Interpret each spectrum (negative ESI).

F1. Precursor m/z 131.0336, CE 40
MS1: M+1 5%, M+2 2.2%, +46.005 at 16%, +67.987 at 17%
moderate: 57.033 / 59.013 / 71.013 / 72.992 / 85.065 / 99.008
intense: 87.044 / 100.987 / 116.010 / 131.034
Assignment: The ion is C5H7O4-. Eluted at 0.5 min.
Peaks: 57.033 C3H5O- loss of C2H2O3; 59.013 C2H3O2- loss of C3H4O2; 71.013 C3H3O2- loss of C2H4O2; 72.992 C2HO3- loss of C3H6O; 87.044 C4H7O2- loss of CO2; 99.008 C4H3O3- loss of CH4O; 100.987 C3HO4- loss of C2H6; 131.034 C5H7O4- precursor

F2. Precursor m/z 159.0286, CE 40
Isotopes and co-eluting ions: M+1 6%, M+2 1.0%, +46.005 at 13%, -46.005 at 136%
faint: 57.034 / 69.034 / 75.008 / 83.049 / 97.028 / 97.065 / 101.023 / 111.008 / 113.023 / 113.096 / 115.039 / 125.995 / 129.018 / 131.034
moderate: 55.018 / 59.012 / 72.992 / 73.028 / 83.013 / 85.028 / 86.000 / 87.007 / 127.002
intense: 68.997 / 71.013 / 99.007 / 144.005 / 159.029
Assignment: The ion is C6H7O5-. Eluted at 0.5 min.
Peaks: 55.018 C3H3O-; 57.034 C3H5O-; 68.997 C3HO2- loss of C3H6O3; 71.013 C3H3O2- loss of C3H4O3; 72.992 C2HO3- loss of C4H6O2; 73.028 C3H5O2- loss of C3H2O3; 83.013 C4H3O2- loss of C2H4O3; 85.028 C4H5O2- loss of C2H2O3; 87.007 C3H3O3- loss of C3H4O2; 97.028 C5H5O2- loss of CH2O3; 99.007 C4H3O3- loss of C2H4O2; 101.023 C4H5O3- loss of C2H2O2; 111.008 C5H3O3- loss of CH4O2; 115.039 C5H7O3- loss of CO2; 127.002 C5H3O4- loss of CH4O; 129.018 C5H5O4- loss of CH2O; 131.034 C5H7O4- loss of CO; 144.005 C5H4O5-•; 159.029 C6H7O5- precursor

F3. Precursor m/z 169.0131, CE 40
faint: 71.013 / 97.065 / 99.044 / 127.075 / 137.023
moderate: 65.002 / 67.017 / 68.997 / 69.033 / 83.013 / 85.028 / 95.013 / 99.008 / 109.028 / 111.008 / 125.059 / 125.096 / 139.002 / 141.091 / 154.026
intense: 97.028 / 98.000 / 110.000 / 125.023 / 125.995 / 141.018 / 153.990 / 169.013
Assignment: The ion is C7H5O5-. Eluted at 0.5 min.
Peaks: 68.997 C3HO2-; 69.033 C4H5O- loss of C3O4; 71.013 C3H3O2- loss of C4H2O3; 83.013 C4H3O2- loss of C3H2O3; 85.028 C4H5O2- loss of C3O3; 95.013 C5H3O2- loss of C2H2O3; 97.028 C5H5O2- loss of C2O3; 98.000 C4H2O3-•; 99.008 C4H3O3- loss of C3H2O2; 111.008 C5H3O3- loss of C2H2O2; 125.023 C6H5O3- loss of CO2; 141.018 C6H5O4- loss of CO; 169.013 C7H5O5- precursor

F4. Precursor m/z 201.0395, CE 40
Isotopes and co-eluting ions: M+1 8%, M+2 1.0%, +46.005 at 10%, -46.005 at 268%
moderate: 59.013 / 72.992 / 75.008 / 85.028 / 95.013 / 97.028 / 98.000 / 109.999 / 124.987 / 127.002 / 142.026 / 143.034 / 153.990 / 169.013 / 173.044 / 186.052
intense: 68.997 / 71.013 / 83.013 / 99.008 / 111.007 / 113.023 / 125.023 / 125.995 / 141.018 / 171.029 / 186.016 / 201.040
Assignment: Best ion formula, uncertain: C8H9O6-. Eluted at 0.5 min.
Peaks: 59.013 C2H3O2-; 68.997 C3HO2-; 71.013 C3H3O2-; 72.992 C2HO3-; 75.008 C2H3O3-; 83.013 C4H3O2-; 85.028 C4H5O2-; 95.013 C5H3O2-; 97.028 C5H5O2-; 98.000 C4H2O3-•; 99.008 C4H3O3-; 111.007 C5H3O3- loss of C3H6O3; 113.023 C5H5O3- loss of C3H4O3; 125.023 C6H5O3- loss of C2H4O3; 127.002 C5H3O4- loss of C3H6O2; 141.018 C6H5O4- loss of C2H4O2; 142.026 C6H6O4-•; 143.034 C6H7O4- loss of C2H2O2; 169.013 C7H5O5- loss of CH4O; 171.029 C7H7O5- loss of CH2O; 173.044 C7H9O5- loss of CO; 186.016 C7H6O6-•; 201.040 C8H9O6- precursor

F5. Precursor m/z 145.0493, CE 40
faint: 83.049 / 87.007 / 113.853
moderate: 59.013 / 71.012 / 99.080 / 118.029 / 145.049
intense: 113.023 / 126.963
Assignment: The ion is C6H9O4-. Eluted at 0.5 min.
Peaks: 59.013 C2H3O2- loss of C4H6O2; 83.049 C5H7O- loss of CH2O3; 87.007 C3H3O3- loss of C3H6O; 113.023 C5H5O3- loss of CH4O; 145.049 C6H9O4- precursor

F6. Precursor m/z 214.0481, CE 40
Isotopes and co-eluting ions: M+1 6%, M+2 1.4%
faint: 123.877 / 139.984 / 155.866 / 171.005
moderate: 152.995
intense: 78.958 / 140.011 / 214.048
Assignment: The ion is C5H13NO6P-. Class: Glycerophospholipids. Eluted at 1.3 min.
Peaks: 78.958 O3P-; 140.011 C2H7NO4P- loss of C3H6O2; 152.995 C3H6O5P- loss of C2H7NO; 214.048 C5H13NO6P- precursor

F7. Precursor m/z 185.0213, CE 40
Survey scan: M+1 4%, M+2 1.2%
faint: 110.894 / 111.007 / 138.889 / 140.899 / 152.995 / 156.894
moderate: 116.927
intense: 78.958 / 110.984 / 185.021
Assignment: The ion is C4H10O6P-. Class: Organic phosphoric acids and derivatives. Eluted at 1.4 min.
Peaks: 78.958 O3P-; 110.984 CH4O4P- loss of C3H6O2; 152.995 C3H6O5P- loss of CH4O; 185.021 C4H10O6P- precursor

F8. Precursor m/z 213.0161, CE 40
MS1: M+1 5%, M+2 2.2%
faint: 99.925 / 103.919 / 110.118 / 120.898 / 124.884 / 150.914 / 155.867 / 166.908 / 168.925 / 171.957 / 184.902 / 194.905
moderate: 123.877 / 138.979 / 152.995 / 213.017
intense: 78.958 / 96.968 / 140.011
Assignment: The ion is C5H10O7P-. Eluted at 1.4 min.
Peaks: 78.958 O3P-; 96.968 H2O4P-; 138.979 C2H4O5P- loss of C3H6O2; 152.995 C3H6O5P- loss of C2H4O2; 213.017 C5H10O7P- precursor

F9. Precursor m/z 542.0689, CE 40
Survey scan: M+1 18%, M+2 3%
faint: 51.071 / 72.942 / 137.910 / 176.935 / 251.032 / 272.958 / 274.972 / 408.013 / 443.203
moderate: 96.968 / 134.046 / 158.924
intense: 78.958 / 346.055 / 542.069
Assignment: Likely formula C15H23N5O13P2 ([M-H]-, ion C15H22N5O13P2-). Class: Purine nucleotides. Eluted at 1.5 min.
Peaks: 78.958 O3P-; 96.968 H2O4P-; 542.069 C15H22N5O13P2- precursor

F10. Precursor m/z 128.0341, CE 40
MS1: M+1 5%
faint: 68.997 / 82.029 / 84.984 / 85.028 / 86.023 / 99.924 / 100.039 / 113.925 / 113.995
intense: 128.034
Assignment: The ion is C5H6NO3-. Eluted at 2.2 min.
Peaks: 68.997 C3HO2- loss of C2H5NO; 82.029 C4H4NO- loss of CH2O2; 85.028 C4H5O2- loss of HNCO; 86.023 C3H4NO2- loss of C2H2O; 100.039 C4H6NO2- loss of CO; 128.034 C5H6NO3- precursor

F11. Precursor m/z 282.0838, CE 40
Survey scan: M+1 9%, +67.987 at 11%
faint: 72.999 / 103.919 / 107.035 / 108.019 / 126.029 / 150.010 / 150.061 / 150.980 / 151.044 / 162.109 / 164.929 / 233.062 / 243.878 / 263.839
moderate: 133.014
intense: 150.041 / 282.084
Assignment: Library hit: Guanosine; C10H13N5O5; [M-H]-; O=c1nc(N)[nH]c2c1ncn2C1OC(CO)C(O)C1O. Regioisomers cannot be ruled out by MS2. Belongs to Nucleosides, nucleotides, and analogues / Purine nucleosides. Eluted at 3.4 min.
Peaks: 108.019 C4H2N3O-; 126.029 C4H4N3O2-; 150.041 C5H4N5O- (*n1cnc2c(=O)nc(N)[nH]c21); 282.084 C10H12N5O5- precursor

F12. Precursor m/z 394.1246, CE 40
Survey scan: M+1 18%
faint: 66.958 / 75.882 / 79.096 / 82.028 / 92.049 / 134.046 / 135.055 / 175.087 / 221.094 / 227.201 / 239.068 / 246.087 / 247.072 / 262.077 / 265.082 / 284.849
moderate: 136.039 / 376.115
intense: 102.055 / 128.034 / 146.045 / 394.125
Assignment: Likely formula C17H21N3O8 ([M-H]-, ion C17H20N3O8-). Class: Carboxylic acids and derivatives. Eluted at 4.9 min.
Peaks: 102.055 C4H8NO2-; 128.034 C5H6NO3-; 134.046 C4H8NO4-; 135.055 C7H7N2O-; 136.039 C7H6NO2-; 146.045 C5H8NO4-; 247.072 C12H11N2O4-; 265.082 C12H13N2O5-; 376.115 C17H18N3O7- loss of H2O; 394.125 C17H20N3O8- precursor
Structure candidates for C17H21N3O8 [M-H]-, most likely first: Nc1ccc(C(=O)NC(CCC(=O)O)C(=O)NC(CCC(=O)O)C(=O)O)cc1 (8%); Nc1ccc(C(=O)NC(CCC(=O)NC(CCC(=O)O)C(=O)O)C(=O)O)cc1 (in silico) (7%); something else (85%)

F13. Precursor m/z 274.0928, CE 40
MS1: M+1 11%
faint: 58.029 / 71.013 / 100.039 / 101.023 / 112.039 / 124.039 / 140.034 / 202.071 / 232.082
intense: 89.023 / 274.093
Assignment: The ion is C11H16NO7-. Eluted at 4.9 min.
Peaks: 58.029 C2H4NO-; 71.013 C3H3O2-; 89.023 C3H5O3-; 100.039 C4H6NO2-; 112.039 C5H6NO2-; 202.071 C8H12NO5- loss of C3H4O2; 232.082 C9H14NO6- loss of C2H2O; 274.093 C11H16NO7- precursor

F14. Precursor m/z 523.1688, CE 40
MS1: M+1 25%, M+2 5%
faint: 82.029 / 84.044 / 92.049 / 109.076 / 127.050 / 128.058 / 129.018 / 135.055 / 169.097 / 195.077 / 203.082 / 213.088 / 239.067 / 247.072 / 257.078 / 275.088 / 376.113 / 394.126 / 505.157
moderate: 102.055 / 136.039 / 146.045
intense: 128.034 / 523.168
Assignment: Likely formula C22H28N4O11 ([M-H]-, ion C22H27N4O11-). Eluted at 4.9 min.
Peaks: 102.055 C4H8NO2-; 128.034 C5H6NO3-; 136.039 C7H6NO2-; 146.045 C5H8NO4-; 257.078 C10H13N2O6-; 275.088 C10H15N2O7-; 505.157 C22H25N4O10- loss of H2O; 523.168 C22H27N4O11- precursor
Structure candidates for C22H28N4O11 [M-H]-, most likely first: Nc1ccc(C(=O)NC(CCC(=O)NC(CCC(=O)NC(CCC(=O)O)C(=O)O)C(=O)O)C(=O)O)cc1 (49%); Nc1ccc(C(=O)NC(CCC(=O)O)C(=O)NC(CCC(=O)O)C(=O)NC(CCC(=O)O)C(=O)O)cc1 (3%); something else (48%)

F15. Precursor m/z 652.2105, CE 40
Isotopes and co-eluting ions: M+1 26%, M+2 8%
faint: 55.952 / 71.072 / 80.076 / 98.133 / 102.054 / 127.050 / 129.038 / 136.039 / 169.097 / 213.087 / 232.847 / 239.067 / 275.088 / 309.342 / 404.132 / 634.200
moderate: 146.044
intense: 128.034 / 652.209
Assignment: Ion C34H28F2N7O5-; neutral C34H29F2N7O5, RDBE 23; structure open. Eluted at 5.0 min.
Peaks: 127.050 C5H7N2O2-; 128.034 C5H6NO3-; 136.039 C7H6NO2-; 146.044 C5H8NO4-; 169.097 C8H13N2O2-; 634.200 C34H26F2N7O4- loss of H2O; 652.209 C34H28F2N7O5- precursor

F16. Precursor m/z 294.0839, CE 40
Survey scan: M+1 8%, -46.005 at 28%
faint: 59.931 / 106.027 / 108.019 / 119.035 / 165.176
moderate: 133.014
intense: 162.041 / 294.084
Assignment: The ion is C11H12N5O5-. Class: Purine nucleosides. Eluted at 5.0 min.
Peaks: 162.041 C6H4N5O-; 294.084 C11H12N5O5- precursor

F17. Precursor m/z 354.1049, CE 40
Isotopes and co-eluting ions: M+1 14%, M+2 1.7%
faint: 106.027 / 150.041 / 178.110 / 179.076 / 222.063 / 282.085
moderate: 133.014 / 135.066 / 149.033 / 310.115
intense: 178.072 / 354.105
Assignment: Likely formula C13H17N5O7 ([M-H]-, ion C13H16N5O7-). Eluted at 5.1 min.
Peaks: 178.072 C7H8N5O-; 310.115 C12H16N5O5- loss of CO2; 354.105 C13H16N5O7- precursor
Structure candidates for C13H17N5O7 [M-H]-, most likely first: CC(Nc1nc(O)c2ncn(C3OC(CO)C(O)C3O)c2n1)C(=O)O (17%); CC(C(=O)O)C12N=CN(C3OC(CO)C(O)C3O)C1=NC(=N)NC2=O (3%); something else (80%)

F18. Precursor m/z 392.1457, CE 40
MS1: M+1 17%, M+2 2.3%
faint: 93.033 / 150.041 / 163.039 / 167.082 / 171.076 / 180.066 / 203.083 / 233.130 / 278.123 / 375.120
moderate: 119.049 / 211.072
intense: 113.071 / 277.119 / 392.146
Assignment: Likely formula C18H23N3O7 ([M-H]-, ion C18H22N3O7-). Eluted at 5.1 min.
Peaks: 113.071 C5H9N2O-; 163.039 C9H7O3-; 167.082 C8H11N2O2-; 171.076 C7H11N2O3-; 180.066 C9H10NO3-; 211.072 C9H11N2O4-; 277.119 C14H17N2O4-; 392.146 C18H22N3O7- precursor
Structure candidates for C18H23N3O7 [M-H]-, most likely first: Asp-Pro-Tyr, NC(CC(=O)O)C(=O)N1CCCC1C(=O)NC(Cc1ccc(O)cc1)C(=O)O (44%); something else (56%)

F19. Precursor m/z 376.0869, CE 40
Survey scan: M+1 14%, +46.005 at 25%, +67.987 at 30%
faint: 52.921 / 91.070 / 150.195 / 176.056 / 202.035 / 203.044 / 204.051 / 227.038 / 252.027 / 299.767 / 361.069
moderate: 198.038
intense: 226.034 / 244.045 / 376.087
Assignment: Likely formula C13H17N5O7 ([M+Na-2H]-, ion C13H15N5NaO7-). Class: Purine nucleosides. This ion alone may not settle the call. Eluted at 5.1 min.
Peaks: 203.044 C10H7N2O3-; 376.087 C13H15N5NaO7- precursor

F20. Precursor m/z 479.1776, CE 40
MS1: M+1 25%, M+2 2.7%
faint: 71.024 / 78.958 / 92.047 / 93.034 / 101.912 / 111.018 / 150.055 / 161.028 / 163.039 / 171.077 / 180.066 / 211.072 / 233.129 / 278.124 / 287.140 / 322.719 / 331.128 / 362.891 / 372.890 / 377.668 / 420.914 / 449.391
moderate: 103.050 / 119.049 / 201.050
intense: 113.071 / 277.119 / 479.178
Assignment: Likely formula C21H28N4O9 ([M-H]-, ion C21H27N4O9-). Eluted at 5.1 min.
Peaks: 103.050 C3H7N2O2-; 113.071 C5H9N2O-; 119.049 C8H7O-; 163.039 C9H7O3-; 171.077 C7H11N2O3-; 180.066 C9H10NO3-; 201.050 C7H9N2O5-; 233.129 C13H17N2O2-; 277.119 C14H17N2O4-; 479.178 C21H27N4O9- precursor
Structure candidates for C21H28N4O9 [M-H]-, most likely first: NC(CO)C(=O)NC(CC(=O)O)C(=O)N1CCCC1C(=O)NC(Cc1ccc(O)cc1)C(=O)O (in silico) (17%); something else (83%)

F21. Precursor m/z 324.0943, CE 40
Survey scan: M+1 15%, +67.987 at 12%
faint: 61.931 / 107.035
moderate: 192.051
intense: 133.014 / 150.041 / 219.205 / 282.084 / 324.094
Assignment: Likely formula C12H15N5O6 ([M-H]-, ion C12H14N5O6-). Eluted at 5.1 min.
Peaks: 192.051 C7H6N5O2-; 282.084 C10H12N5O5- loss of C2H2O; 324.094 C12H14N5O6- precursor
Structure candidates for C12H15N5O6 [M-H]-, most likely first: CC(=O)NC1=NC(=O)C2N=CN(C3OC(CO)C(O)C3O)C2=N1 (24%); CC(=O)OCC1OC(n2cnc3c(=O)[nH]c(N)nc32)C(O)C1O (4%); something else (72%)

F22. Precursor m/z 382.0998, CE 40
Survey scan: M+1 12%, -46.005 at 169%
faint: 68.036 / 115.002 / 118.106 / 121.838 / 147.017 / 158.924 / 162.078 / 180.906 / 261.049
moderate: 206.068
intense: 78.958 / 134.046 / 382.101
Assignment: The ion is C14H16N5O8-. Eluted at 5.1 min.
Peaks: 115.002 C4H3O4-; 162.078 C7H8N5-; 206.068 C8H8N5O2-; 382.101 C14H16N5O8- precursor

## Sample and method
Source: Edwardsiella tarda
Mass spectrometer: Agilent 6470A
Sample: treatment: control (no arginine); material: Bacterial cells; time: 5 h; strain: ATCC 15947; medium: M9 minimal medium; sample source: Wild-type
Data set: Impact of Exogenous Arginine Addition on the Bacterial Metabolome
